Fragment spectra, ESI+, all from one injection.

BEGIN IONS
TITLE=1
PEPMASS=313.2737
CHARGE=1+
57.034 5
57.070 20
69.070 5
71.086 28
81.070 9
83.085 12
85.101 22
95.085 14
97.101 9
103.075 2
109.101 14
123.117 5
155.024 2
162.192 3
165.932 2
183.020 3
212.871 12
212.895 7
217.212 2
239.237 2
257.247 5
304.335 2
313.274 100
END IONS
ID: The ion is C19H37O3+. (p = 1.00). Retention 7.1 min.
Peak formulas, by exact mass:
  57.034: C3H5O+
  57.070: C4H9+
  69.070: C5H9+
  71.086: C5H11+
  81.070: C6H9+
  83.085: C6H11+
  85.101: C6H13+
  95.085: C7H11+
  97.101: C7H13+
  103.075: C5H11O2+
  109.101: C8H13+
  123.117: C9H15+
  239.237: C16H31O+ loss of C3H6O2
  257.247: C16H33O2+ loss of C3H4O
  313.274: C19H37O3+ (precursor)

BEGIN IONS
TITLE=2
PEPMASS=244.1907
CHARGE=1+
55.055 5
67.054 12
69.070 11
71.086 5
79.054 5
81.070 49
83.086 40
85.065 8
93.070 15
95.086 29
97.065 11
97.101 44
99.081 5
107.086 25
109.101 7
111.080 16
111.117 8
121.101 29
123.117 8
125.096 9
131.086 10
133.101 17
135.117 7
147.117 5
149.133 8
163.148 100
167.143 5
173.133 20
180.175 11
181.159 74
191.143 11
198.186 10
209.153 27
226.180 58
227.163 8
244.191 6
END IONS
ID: The ion is C13H26NO3+. (p = 1.00). Retention 7.1 min.
Peak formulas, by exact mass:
  55.055: C4H7+
  67.054: C5H7+
  69.070: C5H9+
  71.086: C5H11+
  79.054: C6H7+
  81.070: C6H9+
  83.086: C6H11+
  85.065: C5H9O+
  93.070: C7H9+
  95.086: C7H11+
  97.065: C6H9O+
  97.101: C7H13+
  99.081: C6H11O+
  107.086: C8H11+
  109.101: C8H13+
  111.080: C7H11O+
  111.117: C8H15+
  121.101: C9H13+
  123.117: C9H15+
  125.096: C8H13O+
  131.086: C10H11+
  133.101: C10H13+
  135.117: C10H15+
  147.117: C11H15+ loss of C2H11NO3
  149.133: C11H17+ loss of C2H9NO3
  163.148: C12H19+ loss of CH7NO3
  167.143: C11H19O+ loss of C2H7NO2
  173.133: C13H17+ loss of H9NO3
  180.175: C12H22N+ loss of CH2O2 + H2O
  181.159: C12H21O+ loss of CH5NO2
  191.143: C13H19O+ loss of 2 H2O + NH3
  198.186: C12H24NO+ loss of CH2O2
  209.153: C13H21O2+ loss of H2O + NH3
  226.180: C13H24NO2+ loss of H2O
  227.163: C13H23O3+ loss of NH3
  244.191: C13H26NO3+ (precursor)

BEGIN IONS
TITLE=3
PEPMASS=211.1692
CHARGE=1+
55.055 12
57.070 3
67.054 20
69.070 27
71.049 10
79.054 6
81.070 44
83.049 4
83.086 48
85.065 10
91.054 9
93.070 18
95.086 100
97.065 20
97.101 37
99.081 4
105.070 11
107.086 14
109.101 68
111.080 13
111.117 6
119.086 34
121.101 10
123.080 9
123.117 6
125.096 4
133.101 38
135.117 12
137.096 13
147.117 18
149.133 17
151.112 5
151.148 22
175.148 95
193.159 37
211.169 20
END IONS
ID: The ion is C13H23O2+. (p = 1.00). Retention 7.1 min.
Peak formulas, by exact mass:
  55.055: C4H7+
  67.054: C5H7+
  69.070: C5H9+
  71.049: C4H7O+
  79.054: C6H7+
  81.070: C6H9+
  83.086: C6H11+
  85.065: C5H9O+
  91.054: C7H7+
  93.070: C7H9+
  95.086: C7H11+
  97.065: C6H9O+
  97.101: C7H13+
  99.081: C6H11O+
  105.070: C8H9+
  107.086: C8H11+
  109.101: C8H13+
  111.080: C7H11O+
  111.117: C8H15+
  121.101: C9H13+ loss of C4H10O2
  123.080: C8H11O+ loss of C5H12O
  123.117: C9H15+ loss of C4H8O2
  133.101: C10H13+ loss of C3H10O2
  135.117: C10H15+ loss of C3H8O2
  137.096: C9H13O+ loss of C4H10O
  147.117: C11H15+ loss of C2H8O2
  149.133: C11H17+ loss of C2H6O2
  151.112: C10H15O+ loss of C3H8O
  151.148: C11H19+ loss of C2H4O2
  175.148: C13H19+ loss of 2 H2O
  193.159: C13H21O+ loss of H2O
  211.169: C13H23O2+ (precursor)

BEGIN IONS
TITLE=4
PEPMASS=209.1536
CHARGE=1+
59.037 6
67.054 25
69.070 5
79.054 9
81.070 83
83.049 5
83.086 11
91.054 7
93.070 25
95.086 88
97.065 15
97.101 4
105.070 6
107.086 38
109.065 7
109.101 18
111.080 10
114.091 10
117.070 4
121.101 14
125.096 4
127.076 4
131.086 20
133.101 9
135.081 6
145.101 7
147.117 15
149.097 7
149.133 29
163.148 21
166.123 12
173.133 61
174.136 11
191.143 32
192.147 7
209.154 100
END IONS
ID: The ion is C13H21O2+. (p = 1.00). Retention 7.1 min.
Peak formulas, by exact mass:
  67.054: C5H7+
  69.070: C5H9+
  79.054: C6H7+
  81.070: C6H9+
  83.049: C5H7O+
  83.086: C6H11+
  91.054: C7H7+
  93.070: C7H9+
  95.086: C7H11+
  97.065: C6H9O+
  97.101: C7H13+
  105.070: C8H9+
  107.086: C8H11+
  109.065: C7H9O+
  109.101: C8H13+
  111.080: C7H11O+ loss of C6H10O
  121.101: C9H13+ loss of C4H8O2
  125.096: C8H13O+ loss of C5H8O
  127.076: C7H11O2+ loss of C6H10
  131.086: C10H11+ loss of C3H10O2
  133.101: C10H13+ loss of C3H8O2
  135.081: C9H11O+ loss of C4H10O
  145.101: C11H13+ loss of C2H8O2
  147.117: C11H15+ loss of C2H6O2
  149.097: C10H13O+ loss of C3H8O
  149.133: C11H17+ loss of C2H4O2
  163.148: C12H19+ loss of CH2O2
  173.133: C13H17+ loss of 2 H2O
  191.143: C13H19O+ loss of H2O
  209.154: C13H21O2+ (precursor)

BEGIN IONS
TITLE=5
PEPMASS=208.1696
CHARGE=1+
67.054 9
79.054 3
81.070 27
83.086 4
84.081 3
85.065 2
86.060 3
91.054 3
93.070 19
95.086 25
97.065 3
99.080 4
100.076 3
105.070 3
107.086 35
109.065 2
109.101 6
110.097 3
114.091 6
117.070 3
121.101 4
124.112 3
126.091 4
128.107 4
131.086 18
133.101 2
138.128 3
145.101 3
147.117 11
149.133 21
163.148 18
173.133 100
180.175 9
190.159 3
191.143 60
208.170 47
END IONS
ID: The ion is C13H22NO+. (p = 0.99). Retention 7.1 min.
Peak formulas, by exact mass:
  67.054: C5H7+
  81.070: C6H9+
  93.070: C7H9+
  95.086: C7H11+
  107.086: C8H11+
  109.101: C8H13+ loss of C5H9NO
  114.091: C6H12NO+ loss of C7H10
  121.101: C9H13+ loss of C4H9NO
  126.091: C7H12NO+ loss of C6H10
  128.107: C7H14NO+ loss of C6H8
  131.086: C10H11+ loss of C3H11NO
  147.117: C11H15+ loss of C2H7NO
  149.133: C11H17+ loss of C2H5NO
  163.148: C12H19+ loss of CH3NO
  173.133: C13H17+ loss of H2O + NH3
  180.175: C12H22N+ loss of CO
  191.143: C13H19O+ loss of NH3
  208.170: C13H22NO+ (precursor)

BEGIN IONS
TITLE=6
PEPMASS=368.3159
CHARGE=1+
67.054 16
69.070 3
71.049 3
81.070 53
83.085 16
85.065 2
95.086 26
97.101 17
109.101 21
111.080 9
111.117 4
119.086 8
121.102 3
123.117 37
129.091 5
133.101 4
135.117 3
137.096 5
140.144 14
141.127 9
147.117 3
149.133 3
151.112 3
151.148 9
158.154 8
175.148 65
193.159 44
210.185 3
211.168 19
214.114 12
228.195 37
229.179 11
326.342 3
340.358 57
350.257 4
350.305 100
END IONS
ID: The ion is C22H42NO3+. (p = 0.98). Retention 7.1 min.
Peak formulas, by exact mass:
  67.054: C5H7+
  81.070: C6H9+
  83.085: C6H11+
  95.086: C7H11+
  97.101: C7H13+
  109.101: C8H13+
  111.080: C7H11O+
  111.117: C8H15+
  119.086: C9H11+
  123.117: C9H15+
  129.091: C7H13O2+
  133.101: C10H13+
  137.096: C9H13O+
  140.144: C9H18N+
  141.127: C9H17O+
  151.148: C11H19+
  158.154: C9H20NO+
  175.148: C13H19+
  193.159: C13H21O+
  228.195: C13H26NO2+
  229.179: C13H25O3+
  350.305: C22H40NO2+ loss of H2O

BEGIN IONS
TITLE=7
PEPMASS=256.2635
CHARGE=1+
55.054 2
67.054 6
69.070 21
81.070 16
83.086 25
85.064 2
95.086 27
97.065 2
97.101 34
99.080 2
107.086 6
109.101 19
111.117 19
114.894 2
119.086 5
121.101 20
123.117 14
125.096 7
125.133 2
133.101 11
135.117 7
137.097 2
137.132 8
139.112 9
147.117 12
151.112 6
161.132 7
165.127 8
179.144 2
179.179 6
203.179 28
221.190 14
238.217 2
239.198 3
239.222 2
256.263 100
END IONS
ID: The ion is C16H34NO+. (p = 1.00). Retention 7.2 min.
Peak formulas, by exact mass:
  55.054: C4H7+
  67.054: C5H7+
  69.070: C5H9+
  81.070: C6H9+
  83.086: C6H11+
  85.064: C5H9O+
  95.086: C7H11+
  97.065: C6H9O+
  97.101: C7H13+
  99.080: C6H11O+
  107.086: C8H11+
  109.101: C8H13+
  111.117: C8H15+
  121.101: C9H13+
  123.117: C9H15+
  125.096: C8H13O+
  125.133: C9H17+
  135.117: C10H15+
  137.132: C10H17+
  139.112: C9H15O+
  179.179: C13H23+ loss of C3H11NO
  256.263: C16H34NO+ (precursor)

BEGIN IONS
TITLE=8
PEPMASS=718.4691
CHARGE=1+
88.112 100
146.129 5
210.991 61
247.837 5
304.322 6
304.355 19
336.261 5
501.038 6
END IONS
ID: Unassigned. Retention 7.2 min.

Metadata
Source: Komagataella phaffii
Mass spectrometer: Q Exactive HF
Preparation in this study: Yeast lipid extract; 2D LC with HILIC (BEH Amide) void volume passed to RP (HSS T3) column; Q Exactive HF, data-dependent MS/MS, positive mode.
Run details: method: 2D HILIC-RP LC-MS/MS, positive mode, Q Exactive HF, data-dependent; material: yeast cells lipid extract
Project: Komagataella phaffii lipids 2D RP HILIC
